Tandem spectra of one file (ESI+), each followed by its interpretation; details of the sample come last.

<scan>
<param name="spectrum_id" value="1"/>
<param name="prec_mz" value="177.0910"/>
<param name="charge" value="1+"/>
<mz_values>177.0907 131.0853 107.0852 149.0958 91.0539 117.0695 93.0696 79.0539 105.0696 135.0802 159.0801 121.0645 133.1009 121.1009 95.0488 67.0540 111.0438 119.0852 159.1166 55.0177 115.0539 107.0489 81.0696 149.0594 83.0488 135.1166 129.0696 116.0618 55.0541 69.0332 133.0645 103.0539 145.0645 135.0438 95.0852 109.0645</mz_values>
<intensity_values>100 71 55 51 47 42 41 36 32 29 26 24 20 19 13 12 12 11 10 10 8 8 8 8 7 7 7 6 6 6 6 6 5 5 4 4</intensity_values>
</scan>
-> Composition C11H13O2+; not identified further. Eluted at 484 s.
Fragment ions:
55.0177: C3H3O+
55.0541: C4H7+
67.0540: C5H7+
69.0332: C4H5O+
79.0539: C6H7+ loss of C5H6O2
81.0696: C6H9+ loss of C5H4O2
83.0488: C5H7O+ loss of C6H6O
91.0539: C7H7+ loss of C4H6O2
93.0696: C7H9+ loss of C4H4O2
95.0488: C6H7O+ loss of C5H6O
95.0852: C7H11+ loss of C4H2O2
103.0539: C8H7+ loss of C3H6O2
105.0696: C8H9+ loss of C3H4O2
107.0489: C7H7O+ loss of C4H6O
107.0852: C8H11+ loss of C3H2O2
109.0645: C7H9O+ loss of C4H4O
111.0438: C6H7O2+ loss of C5H6
115.0539: C9H7+ loss of C2H6O2
117.0695: C9H9+ loss of C2H4O2
119.0852: C9H11+ loss of C2H2O2
121.0645: C8H9O+ loss of C3H4O
121.1009: C9H13+ loss of C2O2
129.0696: C10H9+ loss of CH4O2
131.0853: C10H11+ loss of CH2O2
133.0645: C9H9O+ loss of C2H4O
133.1009: C10H13+ loss of CO2
135.0438: C8H7O2+ loss of C3H6
135.0802: C9H11O+ loss of C2H2O
145.0645: C10H9O+ loss of CH4O
149.0594: C9H9O2+ loss of C2H4
149.0958: C10H13O+ loss of CO
159.0801: C11H11O+ loss of H2O
177.0907: C11H13O2+ (precursor)

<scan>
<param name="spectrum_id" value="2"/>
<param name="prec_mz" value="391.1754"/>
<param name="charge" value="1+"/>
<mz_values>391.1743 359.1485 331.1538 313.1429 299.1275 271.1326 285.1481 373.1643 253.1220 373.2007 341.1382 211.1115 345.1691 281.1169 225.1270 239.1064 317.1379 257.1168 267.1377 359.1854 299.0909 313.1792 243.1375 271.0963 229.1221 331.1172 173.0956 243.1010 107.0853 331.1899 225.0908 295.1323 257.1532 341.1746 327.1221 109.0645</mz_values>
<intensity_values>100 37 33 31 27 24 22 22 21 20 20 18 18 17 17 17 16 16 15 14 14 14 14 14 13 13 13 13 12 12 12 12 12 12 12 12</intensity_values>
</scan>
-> Likely formula C21H26O7 ([M+H]+, ion C21H27O7+). Eluted at 484 s.
Fragment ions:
107.0853: C8H11+
109.0645: C7H9O+
173.0956: C12H13O+
211.1115: C15H15O+
225.0908: C15H13O2+
225.1270: C16H17O+
229.1221: C15H17O2+
239.1064: C16H15O2+
243.1010: C15H15O3+
243.1375: C16H19O2+
253.1220: C17H17O2+
257.1168: C16H17O3+
257.1532: C17H21O2+
267.1377: C18H19O2+
271.0963: C16H15O4+
271.1326: C17H19O3+
281.1169: C18H17O3+
285.1481: C18H21O3+
295.1323: C19H19O3+ loss of C2H8O4
299.1275: C18H19O4+ loss of C3H8O3
313.1429: C19H21O4+ loss of C2H6O3
313.1792: C20H25O3+ loss of CH2O4
317.1379: C18H21O5+ loss of C3H6O2
327.1221: C19H19O5+ loss of C2H8O2
331.1172: C18H19O6+ loss of C3H8O
331.1538: C19H23O5+ loss of C2H4O2
341.1382: C20H21O5+ loss of CH6O2
345.1691: C20H25O5+ loss of CH2O2
359.1485: C20H23O6+ loss of CH4O
373.1643: C21H25O6+ loss of H2O
391.1743: C21H27O7+ (precursor)

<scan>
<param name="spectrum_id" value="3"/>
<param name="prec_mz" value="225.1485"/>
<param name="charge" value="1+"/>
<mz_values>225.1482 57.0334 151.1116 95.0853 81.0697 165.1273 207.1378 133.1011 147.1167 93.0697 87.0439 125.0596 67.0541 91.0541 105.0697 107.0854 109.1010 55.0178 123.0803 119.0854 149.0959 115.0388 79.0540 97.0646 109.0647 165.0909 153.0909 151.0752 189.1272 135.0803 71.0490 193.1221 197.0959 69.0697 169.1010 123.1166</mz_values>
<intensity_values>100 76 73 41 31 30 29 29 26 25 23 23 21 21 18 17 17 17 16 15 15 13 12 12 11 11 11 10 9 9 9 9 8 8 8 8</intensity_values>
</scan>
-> Likely formula C13H20O3 ([M+H]+, ion C13H21O3+). Eluted at 484 s.
Fragment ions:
55.0178: C3H3O+
57.0334: C3H5O+
67.0541: C5H7+
69.0697: C5H9+
71.0490: C4H7O+
79.0540: C6H7+
81.0697: C6H9+
87.0439: C4H7O2+
91.0541: C7H7+
93.0697: C7H9+
95.0853: C7H11+
97.0646: C6H9O+
105.0697: C8H9+
107.0854: C8H11+
109.0647: C7H9O+
109.1010: C8H13+
115.0388: C5H7O3+
119.0854: C9H11+
123.0803: C8H11O+
123.1166: C9H15+
125.0596: C7H9O2+
133.1011: C10H13+ loss of C3H8O3
135.0803: C9H11O+ loss of C4H10O2
147.1167: C11H15+ loss of C2H6O3
149.0959: C10H13O+ loss of C3H8O2
151.0752: C9H11O2+ loss of C4H10O
151.1116: C10H15O+ loss of C3H6O2
153.0909: C9H13O2+ loss of C4H8O
165.0909: C10H13O2+ loss of C3H8O
165.1273: C11H17O+ loss of C2H4O2
189.1272: C13H17O+ loss of 2 H2O
193.1221: C12H17O2+ loss of CH4O
207.1378: C13H19O2+ loss of H2O
225.1482: C13H21O3+ (precursor)

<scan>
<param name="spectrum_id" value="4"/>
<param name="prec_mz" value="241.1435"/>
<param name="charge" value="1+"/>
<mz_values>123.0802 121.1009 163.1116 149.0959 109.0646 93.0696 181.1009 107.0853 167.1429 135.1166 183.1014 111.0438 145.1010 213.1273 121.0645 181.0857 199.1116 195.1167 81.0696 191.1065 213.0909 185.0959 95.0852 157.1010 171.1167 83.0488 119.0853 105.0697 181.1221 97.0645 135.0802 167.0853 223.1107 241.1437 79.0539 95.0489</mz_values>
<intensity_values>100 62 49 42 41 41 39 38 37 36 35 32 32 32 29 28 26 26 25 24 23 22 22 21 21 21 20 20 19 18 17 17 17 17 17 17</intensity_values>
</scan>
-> Composition C13H21O4+; not identified further. Eluted at 485 s.
Fragment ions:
79.0539: C6H7+
81.0696: C6H9+
83.0488: C5H7O+
93.0696: C7H9+
95.0489: C6H7O+
95.0852: C7H11+
97.0645: C6H9O+
105.0697: C8H9+
107.0853: C8H11+
109.0646: C7H9O+
111.0438: C6H7O2+
119.0853: C9H11+
121.0645: C8H9O+
121.1009: C9H13+
123.0802: C8H11O+
135.0802: C9H11O+
135.1166: C10H15+
145.1010: C11H13+ loss of C2H8O4
149.0959: C10H13O+ loss of C3H8O3
157.1010: C12H13+ loss of CH8O4
163.1116: C11H15O+ loss of C2H6O3
167.1429: C11H19O+ loss of C2H2O3
181.0857: C10H13O3+ loss of C3H8O
181.1221: C11H17O2+ loss of C2H4O2
183.1014: C10H15O3+ loss of C3H6O
191.1065: C12H15O2+ loss of CH6O2
241.1437: C13H21O4+ (precursor)

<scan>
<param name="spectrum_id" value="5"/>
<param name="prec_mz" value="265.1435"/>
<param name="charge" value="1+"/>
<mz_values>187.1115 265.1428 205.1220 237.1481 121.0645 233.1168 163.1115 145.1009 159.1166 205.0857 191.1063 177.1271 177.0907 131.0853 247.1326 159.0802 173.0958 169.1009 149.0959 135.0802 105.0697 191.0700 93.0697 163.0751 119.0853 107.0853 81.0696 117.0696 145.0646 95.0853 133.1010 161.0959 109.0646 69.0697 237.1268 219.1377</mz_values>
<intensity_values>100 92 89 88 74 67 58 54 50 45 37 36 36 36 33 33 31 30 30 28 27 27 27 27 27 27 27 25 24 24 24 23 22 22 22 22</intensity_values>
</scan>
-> Composition C15H21O4+; not identified further. Eluted at 485 s.
Fragment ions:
69.0697: C5H9+
81.0696: C6H9+
93.0697: C7H9+
95.0853: C7H11+
105.0697: C8H9+
107.0853: C8H11+
109.0646: C7H9O+
117.0696: C9H9+
119.0853: C9H11+
121.0645: C8H9O+
131.0853: C10H11+
133.1010: C10H13+
135.0802: C9H11O+
145.0646: C10H9O+
145.1009: C11H13+
149.0959: C10H13O+
159.0802: C11H11O+
159.1166: C12H15+
161.0959: C11H13O+
163.0751: C10H11O2+
163.1115: C11H15O+
169.1009: C13H13+ loss of C2H8O4
173.0958: C12H13O+ loss of C3H8O3
177.0907: C11H13O2+ loss of C4H8O2
177.1271: C12H17O+ loss of C3H4O3
187.1115: C13H15O+ loss of C2H6O3
191.0700: C11H11O3+ loss of C4H10O
191.1063: C12H15O2+ loss of C3H6O2
205.0857: C12H13O3+ loss of C3H8O
205.1220: C13H17O2+ loss of C2H4O2
219.1377: C14H19O2+ loss of CH2O2
233.1168: C14H17O3+ loss of CH4O
237.1481: C14H21O3+ loss of CO
247.1326: C15H19O3+ loss of H2O
265.1428: C15H21O4+ (precursor)

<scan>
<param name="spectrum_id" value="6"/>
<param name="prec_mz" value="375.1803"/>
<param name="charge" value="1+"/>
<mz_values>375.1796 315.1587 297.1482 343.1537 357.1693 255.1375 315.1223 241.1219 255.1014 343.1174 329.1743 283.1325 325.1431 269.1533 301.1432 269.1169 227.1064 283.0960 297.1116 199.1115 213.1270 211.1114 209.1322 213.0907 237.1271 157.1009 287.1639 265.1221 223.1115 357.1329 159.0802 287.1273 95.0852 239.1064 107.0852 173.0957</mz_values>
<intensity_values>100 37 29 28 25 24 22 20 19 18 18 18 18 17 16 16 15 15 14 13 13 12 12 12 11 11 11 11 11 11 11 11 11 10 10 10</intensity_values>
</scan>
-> Composition C21H27O6+; not identified further. Eluted at 486 s.
Fragment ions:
95.0852: C7H11+
107.0852: C8H11+
157.1009: C12H13+
159.0802: C11H11O+
173.0957: C12H13O+
199.1115: C14H15O+
209.1322: C16H17+
211.1114: C15H15O+
213.0907: C14H13O2+
213.1270: C15H17O+
223.1115: C16H15O+
227.1064: C15H15O2+
237.1271: C17H17O+
239.1064: C16H15O2+
241.1219: C16H17O2+
255.1014: C16H15O3+
255.1375: C17H19O2+
265.1221: C18H17O2+
269.1169: C17H17O3+
269.1533: C18H21O2+
283.1325: C18H19O3+ loss of C3H8O3
287.1273: C17H19O4+ loss of C4H8O2
287.1639: C18H23O3+ loss of C3H4O3
297.1116: C18H17O4+ loss of C3H10O2
297.1482: C19H21O3+ loss of C2H6O3
301.1432: C18H21O4+ loss of C3H6O2
315.1223: C18H19O5+ loss of C3H8O
315.1587: C19H23O4+ loss of C2H4O2
325.1431: C20H21O4+ loss of CH6O2
329.1743: C20H25O4+ loss of CH2O2
343.1537: C20H23O5+ loss of CH4O
357.1693: C21H25O5+ loss of H2O
375.1796: C21H27O6+ (precursor)

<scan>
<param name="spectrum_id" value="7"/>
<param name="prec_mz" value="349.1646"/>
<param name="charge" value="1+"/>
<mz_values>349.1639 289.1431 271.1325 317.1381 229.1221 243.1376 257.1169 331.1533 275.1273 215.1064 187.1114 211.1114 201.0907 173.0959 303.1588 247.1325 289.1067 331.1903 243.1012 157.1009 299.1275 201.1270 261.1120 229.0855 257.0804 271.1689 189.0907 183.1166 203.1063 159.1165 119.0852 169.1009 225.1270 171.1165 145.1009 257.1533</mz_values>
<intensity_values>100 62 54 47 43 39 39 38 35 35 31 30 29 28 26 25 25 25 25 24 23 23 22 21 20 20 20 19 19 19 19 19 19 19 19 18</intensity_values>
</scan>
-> Composition C19H25O6+; not identified further. Eluted at 486 s.
Fragment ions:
119.0852: C9H11+
145.1009: C11H13+
157.1009: C12H13+
159.1165: C12H15+
169.1009: C13H13+
171.1165: C13H15+
173.0959: C12H13O+
183.1166: C14H15+
187.1114: C13H15O+
189.0907: C12H13O2+
201.0907: C13H13O2+
201.1270: C14H17O+
203.1063: C13H15O2+
211.1114: C15H15O+
215.1064: C14H15O2+
225.1270: C16H17O+
229.0855: C14H13O3+
229.1221: C15H17O2+
243.1012: C15H15O3+
243.1376: C16H19O2+
247.1325: C15H19O3+
257.1169: C16H17O3+ loss of C3H8O3
257.1533: C17H21O2+ loss of C2H4O4
261.1120: C15H17O4+ loss of C4H8O2
271.1325: C17H19O3+ loss of C2H6O3
271.1689: C18H23O2+ loss of CH2O4
275.1273: C16H19O4+ loss of C3H6O2
289.1067: C16H17O5+ loss of C3H8O
289.1431: C17H21O4+ loss of C2H4O2
299.1275: C18H19O4+ loss of CH6O2
303.1588: C18H23O4+ loss of CH2O2
317.1381: C18H21O5+ loss of CH4O
331.1533: C19H23O5+ loss of H2O
349.1639: C19H25O6+ (precursor)

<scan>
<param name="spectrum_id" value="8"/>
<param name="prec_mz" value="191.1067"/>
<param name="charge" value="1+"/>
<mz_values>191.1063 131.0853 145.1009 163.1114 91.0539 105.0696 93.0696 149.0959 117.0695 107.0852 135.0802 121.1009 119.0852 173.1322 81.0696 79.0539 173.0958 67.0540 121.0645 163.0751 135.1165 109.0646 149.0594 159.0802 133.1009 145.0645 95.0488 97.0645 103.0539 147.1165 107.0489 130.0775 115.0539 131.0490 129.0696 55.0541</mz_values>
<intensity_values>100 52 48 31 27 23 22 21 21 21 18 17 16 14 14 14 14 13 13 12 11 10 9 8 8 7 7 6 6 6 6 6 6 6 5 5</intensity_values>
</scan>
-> Composition C12H15O2+; not identified further. May be an in-source fragment of scan 4. Eluted at 486 s.
Fragment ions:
55.0541: C4H7+
67.0540: C5H7+
79.0539: C6H7+
81.0696: C6H9+
91.0539: C7H7+
93.0696: C7H9+ loss of C5H6O2
95.0488: C6H7O+ loss of C6H8O
97.0645: C6H9O+ loss of C6H6O
103.0539: C8H7+ loss of C4H8O2
105.0696: C8H9+ loss of C4H6O2
107.0489: C7H7O+ loss of C5H8O
107.0852: C8H11+ loss of C4H4O2
109.0646: C7H9O+ loss of C5H6O
115.0539: C9H7+ loss of C3H8O2
117.0695: C9H9+ loss of C3H6O2
119.0852: C9H11+ loss of C3H4O2
121.0645: C8H9O+ loss of C4H6O
121.1009: C9H13+ loss of C3H2O2
129.0696: C10H9+ loss of C2H6O2
130.0775: C10H10+•
131.0490: C9H7O+ loss of C3H8O
131.0853: C10H11+ loss of C2H4O2
133.1009: C10H13+ loss of C2H2O2
135.0802: C9H11O+ loss of C3H4O
135.1165: C10H15+ loss of C2O2
145.0645: C10H9O+ loss of C2H6O
145.1009: C11H13+ loss of CH2O2
147.1165: C11H15+ loss of CO2
149.0594: C9H9O2+ loss of C3H6
149.0959: C10H13O+ loss of C2H2O
159.0802: C11H11O+ loss of CH4O
163.0751: C10H11O2+ loss of C2H4
163.1114: C11H15O+ loss of CO
173.0958: C12H13O+ loss of H2O
191.1063: C12H15O2+ (precursor)

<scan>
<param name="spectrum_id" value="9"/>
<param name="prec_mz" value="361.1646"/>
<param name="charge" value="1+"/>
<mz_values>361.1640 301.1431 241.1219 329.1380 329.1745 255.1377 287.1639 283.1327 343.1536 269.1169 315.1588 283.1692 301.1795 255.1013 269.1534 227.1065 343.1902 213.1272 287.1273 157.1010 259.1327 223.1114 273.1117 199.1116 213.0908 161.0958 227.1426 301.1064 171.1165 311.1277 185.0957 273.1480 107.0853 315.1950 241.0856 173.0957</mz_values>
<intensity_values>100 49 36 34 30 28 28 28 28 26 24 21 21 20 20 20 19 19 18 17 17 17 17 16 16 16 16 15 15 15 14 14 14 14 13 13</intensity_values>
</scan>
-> Composition C20H25O6+; not identified further. Eluted at 487 s.
Fragment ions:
107.0853: C8H11+
157.1010: C12H13+
161.0958: C11H13O+
171.1165: C13H15+
173.0957: C12H13O+
185.0957: C13H13O+
199.1116: C14H15O+
213.0908: C14H13O2+
213.1272: C15H17O+
223.1114: C16H15O+
227.1065: C15H15O2+
227.1426: C16H19O+
241.0856: C15H13O3+
241.1219: C16H17O2+
255.1013: C16H15O3+
255.1377: C17H19O2+
259.1327: C16H19O3+
269.1169: C17H17O3+ loss of C3H8O3
269.1534: C18H21O2+ loss of C2H4O4
273.1117: C16H17O4+ loss of C4H8O2
273.1480: C17H21O3+ loss of C3H4O3
283.1327: C18H19O3+ loss of C2H6O3
283.1692: C19H23O2+ loss of CH2O4
287.1273: C17H19O4+ loss of C3H6O2
287.1639: C18H23O3+ loss of C2H2O3
301.1064: C17H17O5+ loss of C3H8O
301.1431: C18H21O4+ loss of C2H4O2
311.1277: C19H19O4+ loss of CH6O2
315.1588: C19H23O4+ loss of CH2O2
329.1380: C19H21O5+ loss of CH4O
343.1536: C20H23O5+ loss of H2O
361.1640: C20H25O6+ (precursor)

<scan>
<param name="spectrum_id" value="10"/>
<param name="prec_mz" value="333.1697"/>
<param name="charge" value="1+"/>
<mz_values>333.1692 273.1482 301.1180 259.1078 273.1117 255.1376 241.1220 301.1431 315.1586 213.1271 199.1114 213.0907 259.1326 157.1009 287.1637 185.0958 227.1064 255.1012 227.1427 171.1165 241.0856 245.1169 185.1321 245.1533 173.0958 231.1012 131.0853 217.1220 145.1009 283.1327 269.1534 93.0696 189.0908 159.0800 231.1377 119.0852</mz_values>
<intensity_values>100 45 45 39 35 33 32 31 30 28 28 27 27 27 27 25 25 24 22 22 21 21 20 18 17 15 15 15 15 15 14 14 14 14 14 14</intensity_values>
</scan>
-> Composition C19H25O5+; not identified further. Eluted at 487 s.
Fragment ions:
93.0696: C7H9+
119.0852: C9H11+
131.0853: C10H11+
145.1009: C11H13+
157.1009: C12H13+
159.0800: C11H11O+
171.1165: C13H15+
173.0958: C12H13O+
185.0958: C13H13O+
185.1321: C14H17+
189.0908: C12H13O2+
199.1114: C14H15O+
213.0907: C14H13O2+
213.1271: C15H17O+
217.1220: C14H17O2+
227.1064: C15H15O2+
227.1427: C16H19O+
231.1012: C14H15O3+
231.1377: C15H19O2+
241.1220: C16H17O2+ loss of C3H8O3
245.1169: C15H17O3+ loss of C4H8O2
245.1533: C16H21O2+ loss of C3H4O3
255.1012: C16H15O3+ loss of C3H10O2
255.1376: C17H19O2+ loss of C2H6O3
259.1326: C16H19O3+ loss of C3H6O2
269.1534: C18H21O2+ loss of CH2O2 + H2O
273.1117: C16H17O4+ loss of C3H8O
273.1482: C17H21O3+ loss of C2H4O2
283.1327: C18H19O3+ loss of CH6O2
287.1637: C18H23O3+ loss of CH2O2
301.1431: C18H21O4+ loss of CH4O
315.1586: C19H23O4+ loss of H2O
333.1692: C19H25O5+ (precursor)

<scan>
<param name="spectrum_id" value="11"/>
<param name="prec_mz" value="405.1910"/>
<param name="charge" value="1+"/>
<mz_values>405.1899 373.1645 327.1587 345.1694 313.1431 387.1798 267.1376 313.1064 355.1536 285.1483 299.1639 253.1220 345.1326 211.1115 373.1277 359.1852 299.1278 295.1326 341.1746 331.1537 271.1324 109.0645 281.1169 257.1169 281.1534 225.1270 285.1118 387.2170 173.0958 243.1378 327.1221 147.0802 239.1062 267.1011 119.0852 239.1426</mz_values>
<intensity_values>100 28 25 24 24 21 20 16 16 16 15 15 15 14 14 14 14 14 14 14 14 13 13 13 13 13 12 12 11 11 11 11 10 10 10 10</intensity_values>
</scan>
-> Likely formula C22H28O7 ([M+H]+, ion C22H29O7+). Eluted at 488 s.
Fragment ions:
109.0645: C7H9O+
119.0852: C9H11+
147.0802: C10H11O+
173.0958: C12H13O+
211.1115: C15H15O+
225.1270: C16H17O+
239.1062: C16H15O2+
239.1426: C17H19O+
243.1378: C16H19O2+
253.1220: C17H17O2+
257.1169: C16H17O3+
267.1376: C18H19O2+
271.1324: C17H19O3+
281.1534: C19H21O2+
285.1118: C17H17O4+
285.1483: C18H21O3+
295.1326: C19H19O3+
299.1278: C18H19O4+
299.1639: C19H23O3+
313.1431: C19H21O4+ loss of C3H8O3
327.1221: C19H19O5+ loss of C3H10O2
327.1587: C20H23O4+ loss of C2H6O3
331.1537: C19H23O5+ loss of C3H6O2
341.1746: C21H25O4+ loss of CH2O2 + H2O
345.1326: C19H21O6+ loss of C3H8O
345.1694: C20H25O5+ loss of C2H4O2
355.1536: C21H23O5+ loss of CH6O2
359.1852: C21H27O5+ loss of CH2O2
373.1645: C21H25O6+ loss of CH4O
387.1798: C22H27O6+ loss of H2O
405.1899: C22H29O7+ (precursor)

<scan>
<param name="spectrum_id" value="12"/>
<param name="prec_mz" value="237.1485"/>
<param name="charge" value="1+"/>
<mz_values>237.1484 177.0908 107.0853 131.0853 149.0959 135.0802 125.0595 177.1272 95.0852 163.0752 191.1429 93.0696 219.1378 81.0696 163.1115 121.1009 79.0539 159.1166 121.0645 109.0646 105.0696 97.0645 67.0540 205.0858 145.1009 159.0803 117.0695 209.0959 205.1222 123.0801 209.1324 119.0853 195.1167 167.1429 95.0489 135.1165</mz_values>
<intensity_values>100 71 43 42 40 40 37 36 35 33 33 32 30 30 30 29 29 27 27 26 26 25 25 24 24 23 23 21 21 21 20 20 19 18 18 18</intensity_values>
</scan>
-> Composition C14H21O3+; not identified further. Eluted at 488 s.
Fragment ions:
67.0540: C5H7+
79.0539: C6H7+
81.0696: C6H9+
93.0696: C7H9+
95.0489: C6H7O+
95.0852: C7H11+
97.0645: C6H9O+
105.0696: C8H9+
107.0853: C8H11+
109.0646: C7H9O+
117.0695: C9H9+
119.0853: C9H11+
121.0645: C8H9O+
121.1009: C9H13+
123.0801: C8H11O+
125.0595: C7H9O2+
131.0853: C10H11+
135.0802: C9H11O+
135.1165: C10H15+
145.1009: C11H13+ loss of C3H8O3
149.0959: C10H13O+ loss of C4H8O2
159.0803: C11H11O+ loss of C3H10O2
159.1166: C12H15+ loss of C2H6O3
163.0752: C10H11O2+ loss of C4H10O
163.1115: C11H15O+ loss of C3H6O2
167.1429: C11H19O+ loss of C3H2O2
177.0908: C11H13O2+ loss of C3H8O
177.1272: C12H17O+ loss of C2H4O2
191.1429: C13H19O+ loss of CH2O2
205.1222: C13H17O2+ loss of CH4O
219.1378: C14H19O2+ loss of H2O
237.1484: C14H21O3+ (precursor)

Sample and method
MS platform: Orbitrap Fusion Lumos
Study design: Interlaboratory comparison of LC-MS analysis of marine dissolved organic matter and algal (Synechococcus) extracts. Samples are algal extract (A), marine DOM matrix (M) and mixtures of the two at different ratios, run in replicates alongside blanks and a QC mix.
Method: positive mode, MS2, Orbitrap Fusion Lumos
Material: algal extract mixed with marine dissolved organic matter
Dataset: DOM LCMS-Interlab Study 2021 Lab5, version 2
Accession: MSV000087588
